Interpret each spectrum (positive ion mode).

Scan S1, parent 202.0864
strong (>30%): 160.0759 [C10H10NO+ (loss of C2H2O)] 202.0866 [precursor]
medium (5-30%): 107.0856 109.1012 153.0912 167.1069 170.0600 [C11H8NO+ (loss of CH4O)] 184.0758 [C12H10NO+ (loss of H2O)]
weak (<5%): 79.0544 [C6H7+] 125.0962 143.0730
Assignment: Composition C12H12NO2+; not identified further. Estimated probability 0.99. Elutes at 237 s.

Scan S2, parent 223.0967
strong (>30%): 107.0856 [C8H11+] 135.0805 [C9H11O+ (loss of C3H4O3)] 137.0599 [C8H9O2+ (loss of C4H6O2)] 163.0755 [C10H11O2+ (loss of C2H4O2)] 223.0956 [precursor]
medium (5-30%): 81.0702 [C6H9+] 91.0544 [C7H7+] 105.0700 [C8H9+] 109.0649 [C7H9O+] 119.0857 [C9H11+] 121.0648 [C8H9O+] 145.0650 [C10H9O+ (loss of C2H6O3)] 147.0805 [C10H11O+ (loss of C2H4O3)] 177.0910 [C11H13O2+ (loss of CH2O2)]
Assignment: Composition C12H15O4+; not identified further. Estimated probability 1.00. Elutes at 242 s.

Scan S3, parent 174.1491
strong (>30%): 81.0701 [C6H9+ (loss of C3H11NO2)] 93.0699 [C7H9+ (loss of C2H11NO2)] 97.1012 [C7H13+ (loss of C2H7NO2)] 121.1012 [C9H13+ (loss of 2 H2O + NH3)] 139.1118 [C9H15O+ (loss of H2O + NH3)]
medium (5-30%): 79.0544 [C6H7+ (loss of C3H13NO2)] 83.0493 [C5H7O+ (loss of C4H13NO)] 86.0601 [C4H8NO+ (loss of C5H12O)] 95.0855 [C7H11+ (loss of C2H9NO2)] 97.0648 [C6H9O+ (loss of C3H11NO)] 100.0757 [C5H10NO+ (loss of C4H10O)] 111.1169 [C8H15+ (loss of CH5NO2)] 114.1277 [C7H16N+ (loss of C2H4O2)] 156.1384 [C9H18NO+ (loss of H2O)]
Assignment: Composition C9H20NO2+; not identified further. Class: Fatty Acyls. Estimated probability 1.00. Elutes at 247 s.

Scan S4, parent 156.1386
strong (>30%): 81.0701 [C6H9+ (loss of C3H9NO)] 97.1012 [C7H13+ (loss of C2H5NO)] 100.0757 [C5H10NO+ (loss of C4H8)] 121.1012 [C9H13+ (loss of H2O + NH3)] 139.1118 [C9H15O+ (loss of NH3)] 156.1385 [precursor]
medium (5-30%): 79.0544 [C6H7+ (loss of C3H11NO)] 83.0493 [C5H7O+ (loss of C4H11N)] 86.0602 [C4H8NO+ (loss of C5H10)] 93.0700 [C7H9+ (loss of C2H9NO)] 95.0856 [C7H11+ (loss of C2H7NO)] 97.0649 [C6H9O+ (loss of C3H9N)] 111.1169 [C8H15+ (loss of CH3NO)] 114.1278 [C7H16N+ (loss of C2H2O)]
Assignment: Composition C9H18NO+; not identified further. Estimated probability 1.00. Elutes at 247 s.

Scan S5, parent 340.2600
strong (>30%): 209.1650 [C12H21N2O+] 322.2490 [C18H32N3O2+ (loss of H2O)] 340.2598 [precursor]
medium (5-30%): 96.0808 [C6H10N+] 113.1074 [C6H13N2+] 114.0914 [C6H12NO+] 226.1916 [C12H24N3O+] 227.1756 [C12H23N2O2+]
Assignment: Composition C18H34N3O3+; not identified further. Class: Lactams. Estimated probability 0.99. Elutes at 223 s.

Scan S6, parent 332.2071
strong (>30%): 85.0286 [C4H5O2+] 125.0962 [C8H13O+] 189.1124 [C9H17O4+] 332.2087 [precursor]
medium (5-30%): 97.1013 [C7H13+] 107.0856 [C8H11+] 144.1021 [C7H14NO2+] 153.0912 [C9H13O2+] 171.1019 [C9H15O3+] 273.1334 [C13H21O6+ (loss of C3H9N)]
weak (<5%): 83.0857 [C6H11+] 135.0806 [C9H11O+] 255.1229 [C13H19O5+ (loss of C3H11NO)] 297.1332
Assignment: CAR 9:1;O2, C16H29NO6, [M+H]+; acylcarnitine by its class-specific fragments. Elutes at 258 s.

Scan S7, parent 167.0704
strong (>30%): 84.9599 93.0700 [C7H9+ (loss of C2H2O3)] 95.0856 [C7H11+ (loss of C2O3)] 111.0805 [C7H11O+ (loss of C2O2)] 121.0649 [C8H9O+ (loss of CH2O2)] 139.0755 [C8H11O2+ (loss of CO)] 149.0599 [C9H9O2+ (loss of H2O)] 167.0704 [precursor]
medium (5-30%): 91.0543 [C7H7+ (loss of C2H4O3)] 105.0700 [C8H9+ (loss of CH2O3)] 107.0856 111.0442 [C6H7O2+ (loss of C3H4O)] 121.1012 123.0805 [C8H11O+ (loss of CO2)]
Assignment: Composition C9H11O3+; not identified further. Estimated probability 1.00. Elutes at 281 s.

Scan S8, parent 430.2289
strong (>30%): 103.0391 [C4H7O3+] 117.0547 [C5H9O3+]
medium (5-30%): 89.0599 [C4H9O2+] 127.0755 [C7H11O2+] 161.0812 [C7H13O4+] 317.1022 331.1177 349.1284 367.1389 377.1232 377.1610 395.1297 413.1409 430.2238 [precursor]
Assignment: C17H36NO11+; most likely C17H32O11 as [M+NH4]+. No structure assigned. Class: Carboxylic acids and derivatives. Estimated probability 0.98. Elutes at 267 s.
Chance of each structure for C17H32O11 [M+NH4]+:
- 44% COC(=O)COCCOCCOCCOCCOCCOCCOCC(=O)O
- 56% something else

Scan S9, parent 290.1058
strong (>30%): 144.0657 [C6H10NO3+] 145.0319 [C6H9O2S+] 188.0742 [C8H14NO2S+] 230.0848 [C10H16NO3S+ (loss of C2H4O2)] 231.0689 [C10H15O4S+ (loss of C2H5NO)] 248.0953 [C10H18NO4S+ (loss of C2H2O)]
medium (5-30%): 84.0446 [C4H6NO+] 111.0264 [C6H7S+] 113.0598 [C6H9O2+] 136.0429 [C4H10NO2S+] 153.0370 [C8H9OS+] 170.0636 [C8H12NOS+] 258.0788 [C11H16NO4S+ (loss of CH4O)] 290.1046 [precursor]
Assignment: C12H20NO5S+; most likely C12H19NO5S as [M+H]+. No structure assigned. Class: Carboxylic acids and derivatives. Estimated probability 0.93. Elutes at 252 s.

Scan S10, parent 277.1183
strong (>30%): 130.0864 [C6H12NO2+] 157.0763 [C10H9N2+] 175.0869 [C10H11N2O+] 217.0977 [C12H13N2O2+ (loss of C2H4O2)]
medium (5-30%): 120.0809 [C8H10N+] 130.0656 [C9H8N+] 158.0602 [C10H8NO+] 199.0870 [C12H11N2O+ (loss of C2H6O3)] 235.1080 [C12H15N2O3+ (loss of C2H2O)] 245.0925 [C13H13N2O3+ (loss of CH4O)] 259.1085 [C14H15N2O3+ (loss of H2O)]
weak (<5%): 277.1180 [precursor]
Assignment: C14H17N2O4+; most likely C14H16N2O4 as [M+H]+. No structure assigned. Estimated probability 0.89. Elutes at 263 s.
Chance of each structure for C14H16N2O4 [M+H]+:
- 14% COC(=O)C1CC2(O)c3ccccc3NC2N1C(C)=O
- 5% COC(=O)C(Cc1c(O)[nH]c2ccccc12)NC(C)=O
- 4% methyl 2-acetamido-3-(1-hydroxyindol-3-yl)propanoate, COC(=O)C(Cc1cn(O)c2ccccc12)NC(C)=O
- 77% something else

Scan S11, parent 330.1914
strong (>30%): 85.0286 [C4H5O2+] 137.0599 [C8H9O2+] 330.1936 [precursor]
medium (5-30%): 81.0701 [C6H9+] 99.0442 [C5H7O2+] 109.0649 [C7H9O+] 144.1021 [C7H14NO2+] 155.0704 [C8H11O3+] 239.0916 249.1125 [C14H17O4+ (loss of C2H11NO2)] 277.1069 295.1173 313.1270
weak (<5%): 267.1227 [C14H19O5+ (loss of C2H9NO)]
Assignment: CAR 9:2;O2, C16H27NO6, [M+H]+; acylcarnitine by its class-specific fragments. Elutes at 259 s.

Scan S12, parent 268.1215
strong (>30%): 117.0546 [C5H9O3+] 126.0220 [C2H8NO3S+]
medium (5-30%): 97.1012 [C7H13+] 125.0962 [C8H13O+] 250.1106 [C10H20NO4S+ (loss of H2O)]
weak (<5%): 108.0114 [C2H6NO2S+]
Assignment: C10H22NO5S+; most likely C10H21NO5S as [M+H]+. No structure assigned. Class: Fatty Acyls. Estimated probability 0.98. Elutes at 239 s.

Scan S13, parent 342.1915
strong (>30%): 85.0286 [C4H5O2+] 163.0756 [C10H11O2+] 307.1170 342.1929 [precursor]
medium (5-30%): 121.0649 [C8H9O+] 135.0805 [C9H11O+] 236.1281 [C13H18NO3+] 261.1119 [C15H17O4+ (loss of C2H11NO2)] 264.1229 [C14H18NO4+ (loss of C3H10O2)] 279.1231 [C15H19O5+ (loss of C2H9NO)] 292.1178 310.1280 324.1450 325.1281
Assignment: [M+H]+ of CAR 10:3;O2, C17H27NO6 (rule-based lipid annotation). The places of the oxygens and of any double bond are not determined. Elutes at 261 s.

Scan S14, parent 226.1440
strong (>30%): 97.1013 [C7H13+] 102.0551 [C4H8NO2+] 125.0962 [C8H13O+] 226.1403
medium (5-30%): 79.0544 [C6H7+] 81.0701 [C6H9+] 84.0809 [C5H10N+] 107.0857 [C8H11+] 124.0759 [C7H10NO+] 152.1436 [C10H18N+ (loss of C2H2O3)] 166.0852 180.1017 [C10H14NO2+ (loss of C2H6O)] 208.0975 208.1326 [C12H18NO2+ (loss of H2O)]
Assignment: C12H20NO3+; most likely C12H19NO3 as [M+H]+. No structure assigned. Class: Carboxylic acids and derivatives. Estimated probability 0.85. Elutes at 225 s.

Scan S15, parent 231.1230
strong (>30%): 83.0857 [C6H11+] 111.0805 [C7H11O+] 157.0861 [C8H13O3+ (loss of C3H6O2)] 175.0966 [C8H15O4+ (loss of C3H4O)] 213.1123 [C11H17O4+ (loss of H2O)] 231.1230 [precursor]
medium (5-30%): 93.0700 [C7H9+] 95.0856 [C7H11+] 121.0649 [C8H9O+] 129.0911 [C7H13O2+] 139.0757 [C8H11O2+ (loss of C3H8O3)]
Assignment: Composition C11H19O5+; not identified further. Estimated probability 0.99. Elutes at 250 s.
Chance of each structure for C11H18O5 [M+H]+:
- 24% 8-(oxiran-2-ylmethoxy)-8-oxooctanoic acid, O=C(O)CCCCCCC(=O)OCC1CO1
- 3% O=C1CCCCCCC(=O)OC(CO)CO1 (in silico)
- 73% something else

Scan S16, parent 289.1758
strong (>30%): 111.0806 [C7H11O+] 143.0817 [C6H11N2O2+] 144.0657 [C6H10NO3+]
medium (5-30%): 83.0606 [C4H7N2+] 83.0857 [C6H11+] 84.0446 [C4H6NO+] 128.1071 [C7H14NO+] 142.0501 [C6H8NO3+] 161.0923 [C6H13N2O3+] 239.1391 [C12H19N2O3+ (loss of CH6O2)] 271.1656 [C13H23N2O4+ (loss of H2O)]
weak (<5%): 159.0765 [C6H11N2O3+] 254.1385 [C13H20NO4+ (loss of H2O + NH3)]
Assignment: C13H25N2O5+; most likely C13H24N2O5 as [M+H]+. No structure assigned. Class: Carboxylic acids and derivatives. Estimated probability 0.93. Elutes at 234 s.

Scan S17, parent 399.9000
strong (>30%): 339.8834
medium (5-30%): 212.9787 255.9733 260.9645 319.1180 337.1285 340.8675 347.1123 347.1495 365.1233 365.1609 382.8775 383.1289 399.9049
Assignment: No confident match or formula. Elutes at 270 s.

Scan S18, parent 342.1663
strong (>30%): 87.0442 [C4H7O2+] 282.1444 [C13H20N3O4+ (loss of C2H4O2)] 324.1547 [C15H22N3O5+ (loss of H2O)] 342.1661 [precursor]
medium (5-30%): 84.0810 [C5H10N+] 89.0598 [C4H9O2+] 182.1291 [C9H16N3O+] 251.1032 [C12H15N2O4+ (loss of C3H9NO2)] 256.1907 264.1336 [C13H18N3O3+ (loss of C2H6O3)] 265.1186 [C13H17N2O4+ (loss of C2H7NO2)] 300.1549 [C13H22N3O5+ (loss of C2H2O)] 307.1181 325.1298
Assignment: Ion formula probably C15H24N3O6+. Estimated probability 0.71. Elutes at 241 s.

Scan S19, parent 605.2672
strong (>30%): 84.0446 [C4H6NO+] 144.0657 [C6H10NO3+] 176.0920 [C7H14NO4+]
medium (5-30%): 116.0707 [C5H10NO2+] 150.0555 [C8H8NO2+] 158.0814 [C7H12NO3+] 159.0658 182.0816 [C9H12NO3+] 210.0763 [C10H12NO4+] 242.1025 [C11H16NO5+] 270.0967 [C12H16NO6+] 319.1498 [C13H23N2O7+] 462.2088 [C19H32N3O10+] 605.2697 [precursor]
Assignment: C25H41N4O13+; most likely C25H40N4O13 as [M+H]+. No structure assigned. Class: Carboxylic acids and derivatives. Estimated probability 0.98. Elutes at 240 s.
Chance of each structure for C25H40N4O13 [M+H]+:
- 15% COC(=O)CCC(NC(=O)CCC(NC(=O)CCC(NC(=O)CCC(N)C(=O)OC)C(=O)OC)C(=O)OC)C(=O)OC (in silico)
- 85% something else

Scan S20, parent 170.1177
strong (>30%): 79.0543 [C6H7+ (loss of C3H9NO2)] 83.0855 [C6H11+ (loss of C3H5NO2)] 97.1011 [C7H13+ (loss of C2H3NO2)] 107.0854 [C8H11+ (loss of CH5NO2)] 124.1120 [C8H14N+ (loss of CH2O2)] 125.0959 [C8H13O+ (loss of CH3NO)] 135.0802 [C9H11O+ (loss of H2O + NH3)] 170.1174 [precursor]
medium (5-30%): 81.0699 [C6H9+ (loss of C3H7NO2)] 86.0600 [C4H8NO+ (loss of C5H8O)] 93.0698 [C7H9+ (loss of C2H7NO2)] 100.1119 [C6H14N+ (loss of C3H2O2)] 142.1225 [C8H16NO+ (loss of CO)] 153.0909 [C9H13O2+ (loss of NH3)]
Assignment: Composition C9H16NO2+; not identified further. Estimated probability 1.00. Elutes at 241 s.

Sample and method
Source given for the study: environmental samples
MS platform: Q Exactive
Extract: solid-phase extraction (PPL)
Setting: coral reef, Moorea
Material: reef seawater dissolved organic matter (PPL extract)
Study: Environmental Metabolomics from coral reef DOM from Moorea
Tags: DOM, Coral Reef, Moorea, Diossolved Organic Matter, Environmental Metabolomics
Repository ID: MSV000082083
